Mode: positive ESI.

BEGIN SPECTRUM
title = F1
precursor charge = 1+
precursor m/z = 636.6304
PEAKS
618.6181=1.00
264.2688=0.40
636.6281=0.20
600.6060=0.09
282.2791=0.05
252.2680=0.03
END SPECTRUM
Fragments are those of a ceramide. Mass fits Cer 18:1;O2/23:0, C41H81NO3, as [M+H]+. Double-bond positions are not determined. Retention time: 521 s.
Peaks: 264.2688 = C18H34N+; 282.2791 = C18H36NO+; 600.6060 = C41H78NO+ loss of 2 H2O; 618.6181 = C41H80NO2+ loss of H2O; 636.6281 = C41H82NO3+ precursor

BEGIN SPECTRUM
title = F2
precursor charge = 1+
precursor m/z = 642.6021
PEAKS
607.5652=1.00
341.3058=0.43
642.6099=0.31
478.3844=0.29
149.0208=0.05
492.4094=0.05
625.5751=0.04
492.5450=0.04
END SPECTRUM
[M+NH4]+ of DG 18:0_18:0, C39H76O5 (rule-based lipid annotation). Retention time: 533 s.
Peaks: 341.3058 = C21H41O3+; 607.5652 = C39H75O4+ loss of H2O + NH3; 642.6099 = C39H80NO5+ precursor

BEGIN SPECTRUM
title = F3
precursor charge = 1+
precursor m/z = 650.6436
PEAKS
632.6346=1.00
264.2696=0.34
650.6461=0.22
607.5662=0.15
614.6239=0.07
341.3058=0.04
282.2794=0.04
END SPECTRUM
Head-group and chain ions give ceramide: Cer 18:1;O2/24:0, C42H83NO3, [M+H]+. Retention time: 533 s.
Peaks: 264.2696 = C18H34N+; 282.2794 = C18H36NO+; 341.3058 = C21H41O3+; 614.6239 = C42H80NO+ loss of 2 H2O; 632.6346 = C42H82NO2+ loss of H2O; 650.6461 = C42H84NO3+ precursor

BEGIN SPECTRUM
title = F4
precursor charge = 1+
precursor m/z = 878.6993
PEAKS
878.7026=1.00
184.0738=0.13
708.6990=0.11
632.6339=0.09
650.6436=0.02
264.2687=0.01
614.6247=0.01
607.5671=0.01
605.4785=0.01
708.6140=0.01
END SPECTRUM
ether phosphatidylcholine; PC O-44:5; C52H96NO7P; [M+H]+. Retention time: 534 s.
Peaks: 184.0738 = C5H15NO4P+; 264.2687 = C18H34N+; 607.5671 = C39H75O4+; 614.6247 = C42H80NO+; 632.6339 = C42H82NO2+; 650.6436 = C42H84NO3+; 878.7026 = C52H97NO7P+ precursor

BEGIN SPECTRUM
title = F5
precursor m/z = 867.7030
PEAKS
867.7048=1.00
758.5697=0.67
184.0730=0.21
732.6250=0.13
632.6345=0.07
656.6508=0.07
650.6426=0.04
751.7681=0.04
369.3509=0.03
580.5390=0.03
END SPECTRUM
No annotation. Retention time: 539 s.

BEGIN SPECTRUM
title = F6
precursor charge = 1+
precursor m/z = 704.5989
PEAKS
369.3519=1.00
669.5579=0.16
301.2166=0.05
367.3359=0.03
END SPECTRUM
Lipid CE 20:5;O (C47H74O3, [M+NH4]+); chains and positions are not fixed. Retention time: 541 s.
Peaks: 301.2166 = C20H29O2+; 369.3519 = C27H45+; 669.5579 = C47H73O2+ loss of H2O + NH3

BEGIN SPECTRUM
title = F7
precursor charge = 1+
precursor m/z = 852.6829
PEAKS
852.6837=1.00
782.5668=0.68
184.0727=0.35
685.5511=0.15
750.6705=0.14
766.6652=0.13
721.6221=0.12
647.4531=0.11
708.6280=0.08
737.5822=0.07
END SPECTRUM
Lipid: PC O-42:4 (C50H94NO7P, [M+H]+). Sum composition; the individual chains are not resolved. Retention time: 547 s.
Peaks: 184.0727 = C5H15NO4P+; 685.5511 = C40H78O6P+; 737.5822 = C44H82O6P+; 852.6837 = C50H95NO7P+ precursor

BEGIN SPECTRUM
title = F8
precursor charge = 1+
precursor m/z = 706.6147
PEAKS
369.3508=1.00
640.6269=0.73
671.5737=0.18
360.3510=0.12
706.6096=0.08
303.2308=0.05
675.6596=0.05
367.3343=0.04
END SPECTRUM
Lipid CE 20:4;O (C47H76O3, [M+NH4]+); chains and positions are not fixed. Retention time: 552 s.
Peaks: 303.2308 = C20H31O2+; 367.3343 = C27H43+; 369.3508 = C27H45+; 671.5737 = C47H75O2+ loss of H2O + NH3; 706.6096 = C47H80NO3+ precursor

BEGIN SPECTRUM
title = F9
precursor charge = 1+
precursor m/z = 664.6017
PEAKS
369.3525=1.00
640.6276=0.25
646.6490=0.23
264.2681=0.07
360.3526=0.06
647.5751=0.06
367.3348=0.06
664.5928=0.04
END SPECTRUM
cholesteryl ester; CE 18:3; C45H74O2; [M+NH4]+. The chain is known only by its carbons and double bonds. Retention time: 554 s.
Peaks: 264.2681 = C18H34N+; 367.3348 = C27H43+; 369.3525 = C27H45+; 647.5751 = C45H75O2+ loss of NH3

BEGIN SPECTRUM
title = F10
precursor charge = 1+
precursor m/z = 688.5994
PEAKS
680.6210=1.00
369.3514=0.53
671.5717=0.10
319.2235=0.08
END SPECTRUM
[M+NH4]+ of CE 20:5, C47H74O2 (rule-based lipid annotation). Double-bond position and branching are not determined. Retention time: 554 s.
Peaks: 369.3514 = C27H45+; 671.5717 = C47H75O2+ loss of NH3

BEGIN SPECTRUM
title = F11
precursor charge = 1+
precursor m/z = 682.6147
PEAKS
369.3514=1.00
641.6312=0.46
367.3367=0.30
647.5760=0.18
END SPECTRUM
Lipid CE 18:2;O (C45H76O3, [M+NH4]+); chains and positions are not fixed. Retention time: 556 s.
Peaks: 367.3367 = C27H43+; 369.3514 = C27H45+; 647.5760 = C45H75O2+ loss of H2O + NH3

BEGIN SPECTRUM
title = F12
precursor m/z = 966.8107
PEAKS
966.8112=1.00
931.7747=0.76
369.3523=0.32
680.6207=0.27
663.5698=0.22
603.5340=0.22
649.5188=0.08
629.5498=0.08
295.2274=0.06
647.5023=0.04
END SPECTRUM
Unknown. Retention time: 571 s.

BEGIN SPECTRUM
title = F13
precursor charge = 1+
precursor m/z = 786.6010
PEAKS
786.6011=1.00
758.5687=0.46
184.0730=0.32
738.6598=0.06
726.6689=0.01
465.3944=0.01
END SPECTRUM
Lipid: PC 36:2 (C44H84NO8P, [M+H]+). Retention time: 575 s.
Peaks: 184.0730 = C5H15NO4P+; 758.5687 = C42H81NO8P+ loss of C2H4; 786.6011 = C44H85NO8P+ precursor

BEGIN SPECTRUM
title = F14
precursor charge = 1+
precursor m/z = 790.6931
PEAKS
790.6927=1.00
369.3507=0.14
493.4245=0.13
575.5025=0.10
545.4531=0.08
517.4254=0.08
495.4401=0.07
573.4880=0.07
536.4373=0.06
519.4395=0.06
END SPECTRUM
triacylglycerol; TG 46:3; C49H88O6; [M+NH4]+. Only the total of carbons and double bonds is known. Retention time: 582 s.
Peaks: 369.3507 = C27H45+; 493.4245 = C31H57O4+; 495.4401 = C31H59O4+; 517.4254 = C33H57O4+; 519.4395 = C33H59O4+; 545.4531 = C35H61O4+; 573.4880 = C37H65O4+; 575.5025 = C37H67O4+; 790.6927 = C49H92NO6+ precursor

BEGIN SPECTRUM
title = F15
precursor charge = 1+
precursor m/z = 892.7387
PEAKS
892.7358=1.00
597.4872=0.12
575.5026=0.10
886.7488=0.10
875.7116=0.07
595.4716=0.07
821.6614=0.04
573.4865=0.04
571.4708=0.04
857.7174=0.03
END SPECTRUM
Level 3: TG 54:8 | C57H94O6 | [M+NH4]+. Sum composition; the individual chains are not resolved. Retention time: 586 s.
Peaks: 571.4708 = C37H63O4+; 573.4865 = C37H65O4+; 575.5026 = C37H67O4+; 595.4716 = C39H63O4+; 597.4872 = C39H65O4+; 821.6614 = C53H89O6+ loss of C4H9N; 875.7116 = C57H95O6+ loss of NH3; 892.7358 = C57H98NO6+ precursor

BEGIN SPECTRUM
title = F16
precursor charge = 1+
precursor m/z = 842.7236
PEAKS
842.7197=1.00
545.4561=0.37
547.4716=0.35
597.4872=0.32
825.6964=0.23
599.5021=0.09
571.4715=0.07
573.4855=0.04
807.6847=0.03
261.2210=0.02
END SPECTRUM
[M+NH4]+ of TG 50:5, C53H92O6 (rule-based lipid annotation). Sum composition; the individual chains are not resolved. Retention time: 587 s.
Peaks: 261.2210 = C18H29O+; 545.4561 = C35H61O4+; 547.4716 = C35H63O4+; 571.4715 = C37H63O4+; 573.4855 = C37H65O4+; 597.4872 = C39H65O4+; 599.5021 = C39H67O4+; 807.6847 = C53H91O5+ loss of H2O + NH3; 825.6964 = C53H93O6+ loss of NH3; 842.7197 = C53H96NO6+ precursor

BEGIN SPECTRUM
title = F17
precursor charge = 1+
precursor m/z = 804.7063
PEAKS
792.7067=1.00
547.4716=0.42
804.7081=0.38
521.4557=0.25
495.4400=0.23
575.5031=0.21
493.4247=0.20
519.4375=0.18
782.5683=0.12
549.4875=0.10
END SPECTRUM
Composition C50H94NO6+; not identified further. Class: Glycerolipids. Retention time: 590 s.
Peaks: 493.4247 = C31H57O4+; 495.4400 = C31H59O4+; 519.4375 = C33H59O4+; 521.4557 = C33H61O4+; 547.4716 = C35H63O4+; 549.4875 = C35H65O4+; 575.5031 = C37H67O4+; 804.7081 = C50H94NO6+ precursor

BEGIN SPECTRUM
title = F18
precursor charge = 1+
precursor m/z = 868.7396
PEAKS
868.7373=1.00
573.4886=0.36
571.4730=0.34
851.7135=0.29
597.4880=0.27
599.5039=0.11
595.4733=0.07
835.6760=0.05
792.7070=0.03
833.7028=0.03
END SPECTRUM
triacylglycerol; TG 52:6; C55H94O6; [M+NH4]+. Retention time: 591 s.
Peaks: 571.4730 = C37H63O4+; 573.4886 = C37H65O4+; 595.4733 = C39H63O4+; 597.4880 = C39H65O4+; 599.5039 = C39H67O4+; 792.7070 = C49H94NO6+ loss of C6H4; 833.7028 = C55H93O5+ loss of H2O + NH3; 851.7135 = C55H95O6+ loss of NH3; 868.7373 = C55H98NO6+ precursor

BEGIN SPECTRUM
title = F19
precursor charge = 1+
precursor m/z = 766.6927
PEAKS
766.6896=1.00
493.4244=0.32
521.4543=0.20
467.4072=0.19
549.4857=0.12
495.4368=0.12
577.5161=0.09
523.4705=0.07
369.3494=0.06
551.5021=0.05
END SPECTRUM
Lipid: TG 44:1 (C47H88O6, [M+NH4]+). Sum composition; the individual chains are not resolved. Retention time: 592 s.
Peaks: 369.3494 = C27H45+; 467.4072 = C29H55O4+; 493.4244 = C31H57O4+; 521.4543 = C33H61O4+; 523.4705 = C33H63O4+; 549.4857 = C35H65O4+; 551.5021 = C35H67O4+; 577.5161 = C37H69O4+; 766.6896 = C47H92NO6+ precursor

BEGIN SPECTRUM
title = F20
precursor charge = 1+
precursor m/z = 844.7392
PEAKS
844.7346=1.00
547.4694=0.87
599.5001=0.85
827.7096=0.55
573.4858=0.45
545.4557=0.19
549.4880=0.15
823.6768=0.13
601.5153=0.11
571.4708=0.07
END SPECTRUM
Level 3: TG 50:4 | C53H94O6 | [M+NH4]+. Only the total of carbons and double bonds is known. Retention time: 597 s.
Peaks: 545.4557 = C35H61O4+; 547.4694 = C35H63O4+; 549.4880 = C35H65O4+; 571.4708 = C37H63O4+; 573.4858 = C37H65O4+; 599.5001 = C39H67O4+; 601.5153 = C39H69O4+; 827.7096 = C53H95O6+ loss of NH3; 844.7346 = C53H98NO6+ precursor

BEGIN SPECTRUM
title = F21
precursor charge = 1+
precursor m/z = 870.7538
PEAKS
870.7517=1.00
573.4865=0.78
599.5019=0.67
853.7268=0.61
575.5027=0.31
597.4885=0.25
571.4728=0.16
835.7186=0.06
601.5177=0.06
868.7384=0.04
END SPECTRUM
Level 3: TG 52:5 | C55H96O6 | [M+NH4]+. Retention time: 601 s.
Peaks: 571.4728 = C37H63O4+; 573.4865 = C37H65O4+; 575.5027 = C37H67O4+; 597.4885 = C39H65O4+; 599.5019 = C39H67O4+; 601.5177 = C39H69O4+; 835.7186 = C55H95O5+ loss of H2O + NH3; 853.7268 = C55H97O6+ loss of NH3; 870.7517 = C55H100NO6+ precursor

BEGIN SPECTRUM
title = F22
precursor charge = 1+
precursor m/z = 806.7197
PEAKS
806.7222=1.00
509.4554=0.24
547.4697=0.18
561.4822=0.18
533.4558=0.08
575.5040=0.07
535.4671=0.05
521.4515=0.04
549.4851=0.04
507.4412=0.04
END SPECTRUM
triacylglycerol; TG 47:2; C50H92O6; [M+NH4]+. Sum composition; the individual chains are not resolved. Retention time: 602 s.
Peaks: 507.4412 = C32H59O4+; 509.4554 = C32H61O4+; 533.4558 = C34H61O4+; 547.4697 = C35H63O4+; 549.4851 = C35H65O4+; 575.5040 = C37H67O4+; 806.7222 = C50H96NO6+ precursor

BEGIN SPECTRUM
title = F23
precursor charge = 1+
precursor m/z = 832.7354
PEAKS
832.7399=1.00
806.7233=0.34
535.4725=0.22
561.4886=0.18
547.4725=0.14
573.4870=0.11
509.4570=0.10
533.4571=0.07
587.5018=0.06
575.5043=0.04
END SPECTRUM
Composition C52H98NO6+; not identified further. Class: Glycerolipids. Retention time: 602 s.
Peaks: 509.4570 = C32H61O4+; 533.4571 = C34H61O4+; 535.4725 = C34H63O4+; 547.4725 = C35H63O4+; 561.4886 = C36H65O4+; 573.4870 = C37H65O4+; 575.5043 = C37H67O4+; 587.5018 = C38H67O4+; 806.7233 = C50H96NO6+ loss of C2H2; 832.7399 = C52H98NO6+ precursor

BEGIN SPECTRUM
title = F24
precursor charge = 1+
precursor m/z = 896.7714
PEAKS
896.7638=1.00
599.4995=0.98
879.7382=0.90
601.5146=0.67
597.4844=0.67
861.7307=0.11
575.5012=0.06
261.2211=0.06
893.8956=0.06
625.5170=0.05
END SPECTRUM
triacylglycerol; TG 54:6; C57H98O6; [M+NH4]+. Sum composition; the individual chains are not resolved. Retention time: 607 s.
Peaks: 261.2211 = C18H29O+; 575.5012 = C37H67O4+; 597.4844 = C39H65O4+; 599.4995 = C39H67O4+; 625.5170 = C41H69O4+; 861.7307 = C57H97O5+ loss of H2O + NH3; 879.7382 = C57H99O6+ loss of NH3; 896.7638 = C57H102NO6+ precursor

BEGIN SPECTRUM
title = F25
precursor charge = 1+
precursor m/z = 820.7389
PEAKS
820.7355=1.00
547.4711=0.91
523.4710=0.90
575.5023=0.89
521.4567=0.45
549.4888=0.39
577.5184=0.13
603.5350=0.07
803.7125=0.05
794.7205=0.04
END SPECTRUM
Lipid: TG 48:2 (C51H94O6, [M+NH4]+). Sum composition; the individual chains are not resolved. Retention time: 610 s.
Peaks: 521.4567 = C33H61O4+; 523.4710 = C33H63O4+; 547.4711 = C35H63O4+; 549.4888 = C35H65O4+; 575.5023 = C37H67O4+; 577.5184 = C37H69O4+; 603.5350 = C39H71O4+; 794.7205 = C49H96NO6+ loss of C2H2; 803.7125 = C51H95O6+ loss of NH3; 820.7355 = C51H98NO6+ precursor

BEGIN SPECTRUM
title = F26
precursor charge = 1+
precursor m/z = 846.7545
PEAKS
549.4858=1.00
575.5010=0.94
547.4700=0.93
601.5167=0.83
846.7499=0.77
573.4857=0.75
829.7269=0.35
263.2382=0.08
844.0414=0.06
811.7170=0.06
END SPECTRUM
[M+NH4]+ of TG 50:3, C53H96O6 (rule-based lipid annotation). Sum composition; the individual chains are not resolved. Retention time: 610 s.
Peaks: 263.2382 = C18H31O+; 547.4700 = C35H63O4+; 549.4858 = C35H65O4+; 573.4857 = C37H65O4+; 575.5010 = C37H67O4+; 601.5167 = C39H69O4+; 811.7170 = C53H95O5+ loss of H2O + NH3; 829.7269 = C53H97O6+ loss of NH3; 846.7499 = C53H100NO6+ precursor

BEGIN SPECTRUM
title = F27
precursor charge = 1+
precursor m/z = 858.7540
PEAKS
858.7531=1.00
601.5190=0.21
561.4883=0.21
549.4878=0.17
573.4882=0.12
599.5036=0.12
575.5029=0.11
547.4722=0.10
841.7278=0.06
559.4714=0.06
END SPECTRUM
[M+NH4]+ of TG 51:4, C54H96O6 (rule-based lipid annotation). Only the total of carbons and double bonds is known. Retention time: 611 s.
Peaks: 547.4722 = C35H63O4+; 549.4878 = C35H65O4+; 559.4714 = C36H63O4+; 561.4883 = C36H65O4+; 573.4882 = C37H65O4+; 575.5029 = C37H67O4+; 599.5036 = C39H67O4+; 601.5190 = C39H69O4+; 841.7278 = C54H97O6+ loss of NH3; 858.7531 = C54H100NO6+ precursor

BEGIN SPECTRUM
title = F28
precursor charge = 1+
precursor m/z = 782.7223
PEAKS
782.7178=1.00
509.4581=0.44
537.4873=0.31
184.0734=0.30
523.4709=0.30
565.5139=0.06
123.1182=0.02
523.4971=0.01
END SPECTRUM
Level 3: TG 45:0 | C48H92O6 | [M+NH4]+. Only the total of carbons and double bonds is known. Retention time: 612 s.
Peaks: 509.4581 = C32H61O4+; 523.4709 = C33H63O4+; 537.4873 = C34H65O4+; 782.7178 = C48H96NO6+ precursor

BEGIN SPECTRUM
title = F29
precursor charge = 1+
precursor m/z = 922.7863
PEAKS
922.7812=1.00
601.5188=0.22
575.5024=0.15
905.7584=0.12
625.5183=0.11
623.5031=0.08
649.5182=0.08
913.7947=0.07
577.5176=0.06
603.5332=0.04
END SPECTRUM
Level 3: TG 56:7 | C59H100O6 | [M+NH4]+. Sum composition; the individual chains are not resolved. Retention time: 616 s.
Peaks: 575.5024 = C37H67O4+; 577.5176 = C37H69O4+; 601.5188 = C39H69O4+; 603.5332 = C39H71O4+; 623.5031 = C41H67O4+; 625.5183 = C41H69O4+; 649.5182 = C43H69O4+; 905.7584 = C59H101O6+ loss of NH3; 922.7812 = C59H104NO6+ precursor

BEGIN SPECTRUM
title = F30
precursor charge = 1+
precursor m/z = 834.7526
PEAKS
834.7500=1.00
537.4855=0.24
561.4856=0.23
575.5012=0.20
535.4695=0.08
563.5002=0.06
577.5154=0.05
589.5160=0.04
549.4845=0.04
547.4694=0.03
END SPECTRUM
triacylglycerol; TG 49:2; C52H96O6; [M+NH4]+. Retention time: 619 s.
Peaks: 535.4695 = C34H63O4+; 537.4855 = C34H65O4+; 547.4694 = C35H63O4+; 549.4845 = C35H65O4+; 561.4856 = C36H65O4+; 563.5002 = C36H67O4+; 575.5012 = C37H67O4+; 577.5154 = C37H69O4+; 589.5160 = C38H69O4+; 834.7500 = C52H100NO6+ precursor

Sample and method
Organism: Homo sapiens
Study design: Human plasma lipidomics after dietary interventions: a saturated versus monounsaturated fat diet for 4 weeks, or overfeeding for 2 weeks. Runs are mostly individual plasma samples plus reference pooled samples.
Material: plasma
Dataset: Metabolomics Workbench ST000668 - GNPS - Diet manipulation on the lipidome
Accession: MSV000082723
